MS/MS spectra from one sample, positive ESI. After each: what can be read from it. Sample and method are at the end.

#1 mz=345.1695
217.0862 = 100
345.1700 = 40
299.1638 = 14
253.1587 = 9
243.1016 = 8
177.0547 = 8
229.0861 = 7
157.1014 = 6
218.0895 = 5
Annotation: Ion formula C20H25O5+; adduct and structure open. Class: Prenol lipids. Eluted at 4.6 min.
Peak formulas, by exact mass: 345.1700: C20H25O5+ (precursor) | 299.1638: C19H23O3+ (CH2O2 lost) | 253.1587: C18H21O+ (C2H4O4 lost) | 243.1016: C15H15O3+ | 229.0861: C14H13O3+ | 217.0862: C13H13O3+ | 177.0547: C10H9O3+ | 157.1014: C12H13+

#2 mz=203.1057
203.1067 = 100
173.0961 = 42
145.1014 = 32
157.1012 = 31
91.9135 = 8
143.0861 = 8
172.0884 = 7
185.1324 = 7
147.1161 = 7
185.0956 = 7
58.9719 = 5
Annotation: Ion formula C13H15O2+; adduct and structure open. Eluted at 4.6 min.
Peak formulas, by exact mass: 203.1067: C13H15O2+ (precursor) | 185.0956: C13H13O+ (H2O lost) | 173.0961: C12H13O+ (CH2O lost) | 172.0884: C12H12O+• | 157.1012: C12H13+ (CH2O2 lost) | 147.1161: C11H15+ (C2O2 lost) | 145.1014: C11H13+ (C2H2O2 lost) | 143.0861: C11H11+ (C2H4O2 lost)

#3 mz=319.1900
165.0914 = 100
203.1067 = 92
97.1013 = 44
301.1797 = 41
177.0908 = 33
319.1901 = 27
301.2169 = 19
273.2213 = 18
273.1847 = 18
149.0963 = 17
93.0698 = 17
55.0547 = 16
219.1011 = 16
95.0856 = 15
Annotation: Ion formula C19H27O4+; adduct and structure open. Eluted at 4.6 min.
Peak formulas, by exact mass: 319.1901: C19H27O4+ (precursor) | 301.1797: C19H25O3+ (H2O lost) | 273.1847: C18H25O2+ (CH2O2 lost) | 219.1011: C13H15O3+ | 203.1067: C13H15O2+ | 177.0908: C11H13O2+ | 165.0914: C10H13O2+ | 149.0963: C10H13O+ | 97.1013: C7H13+ | 95.0856: C7H11+ | 93.0698: C7H9+ | 55.0547: C4H7+

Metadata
Source: Rattus norvegicus
Mass spectrometer: Q Exactive
Preparation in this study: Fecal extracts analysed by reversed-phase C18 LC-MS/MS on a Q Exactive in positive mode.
Setting: chronic disruption of rhythms
Material: feces
Treatment: control diet
Dataset: ONR Primary - Rat - fecal
